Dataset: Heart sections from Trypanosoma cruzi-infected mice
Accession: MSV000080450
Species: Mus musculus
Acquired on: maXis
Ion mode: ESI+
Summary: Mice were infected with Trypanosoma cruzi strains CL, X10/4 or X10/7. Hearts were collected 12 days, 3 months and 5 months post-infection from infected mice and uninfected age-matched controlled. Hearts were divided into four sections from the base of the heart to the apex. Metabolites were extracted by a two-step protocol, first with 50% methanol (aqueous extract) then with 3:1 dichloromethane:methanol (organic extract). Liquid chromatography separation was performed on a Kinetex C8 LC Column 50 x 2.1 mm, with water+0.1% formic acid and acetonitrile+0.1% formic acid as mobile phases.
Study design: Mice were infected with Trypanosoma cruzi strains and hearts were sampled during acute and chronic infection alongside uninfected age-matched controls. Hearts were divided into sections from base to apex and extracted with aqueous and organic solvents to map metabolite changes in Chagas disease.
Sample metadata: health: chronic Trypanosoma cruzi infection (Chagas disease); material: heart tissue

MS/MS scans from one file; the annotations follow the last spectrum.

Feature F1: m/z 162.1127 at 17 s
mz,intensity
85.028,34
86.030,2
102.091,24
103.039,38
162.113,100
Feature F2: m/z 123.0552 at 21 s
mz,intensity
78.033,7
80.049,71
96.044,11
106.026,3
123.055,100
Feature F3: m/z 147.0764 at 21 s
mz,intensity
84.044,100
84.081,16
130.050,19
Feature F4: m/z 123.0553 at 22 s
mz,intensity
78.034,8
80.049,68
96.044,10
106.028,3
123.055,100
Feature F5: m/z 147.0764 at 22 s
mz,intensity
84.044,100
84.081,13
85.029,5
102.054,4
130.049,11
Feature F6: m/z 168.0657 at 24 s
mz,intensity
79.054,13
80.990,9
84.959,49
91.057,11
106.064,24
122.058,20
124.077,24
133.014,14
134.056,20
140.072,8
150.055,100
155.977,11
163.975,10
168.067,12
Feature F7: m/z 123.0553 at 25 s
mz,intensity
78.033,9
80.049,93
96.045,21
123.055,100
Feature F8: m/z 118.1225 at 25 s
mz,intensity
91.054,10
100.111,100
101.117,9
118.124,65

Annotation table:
F1 (162.1127): The ion is C7H16NO3+. Estimated probability 1.00.
Assigned peaks: 162.113: C7H16NO3+ (precursor); 103.039: C4H7O3+; 102.091: C5H12NO+; 85.028: C4H5O2+
F2 (123.0552): The ion is C6H7N2O+.
Assigned peaks: 123.055: C6H7N2O+ (precursor); 96.044: C5H6NO+; 80.049: C5H6N+; 78.033: C5H4N+
F3 (147.0764): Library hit: Glutamine; C5H10N2O3; [M+H]+; N=C(O)CCC(N)C(=O)O.
Assigned peaks: 130.050: C5H8NO3+; 84.044: C4H6NO+
F4 (123.0553): The ion is C6H7N2O+.
Assigned peaks: 123.055: C6H7N2O+ (precursor); 106.028: C6H4NO+; 96.044: C5H6NO+; 80.049: C5H6N+; 78.034: C5H4N+
F5 (147.0764): C5H10N2O3, seen as [M+H]+. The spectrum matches Glutamine, N=C(O)CCC(N)C(=O)O (MSI level 2).
Assigned peaks: 130.049: C5H8NO3+; 102.054: C4H8NO2+; 85.029: C4H5O2+; 84.044: C4H6NO+
F6 (168.0657): Likely formula C8H9NO3 ([M+H]+, ion C8H10NO3+).
Possible structures for C8H9NO3 [M+H]+ (probability): Cc1cnc(CO)c(C(=O)O)c1 (in silico), p=8%; 5-hydroxy-2,6-dimethylpyridine-3-carboxylic acid, Cc1nc(C)c(C(=O)O)cc1O, p=3%; other, p=89%
Assigned peaks: 168.067: C8H10NO3+ (precursor); 150.055: C8H8NO2+; 124.077: C7H10NO+; 106.064: C7H8N+; 79.054: C6H7+
F7 (123.0553): The ion is C6H7N2O+. Estimated probability 1.00.
Assigned peaks: 123.055: C6H7N2O+ (precursor); 96.045: C5H6NO+; 80.049: C5H6N+; 78.033: C5H4N+
F8 (118.1225): Likely formula C6H15NO ([M+H]+, ion C6H16NO+).
Possible structures for C6H15NO [M+H]+ (probability): N,N-Diethylethanolamine, CCN(CC)CCO, p=34%; 6-aminohexan-2-ol, CC(O)CCCCN, p=3%; other, p=63%
Assigned peaks: 100.111: C6H14N+
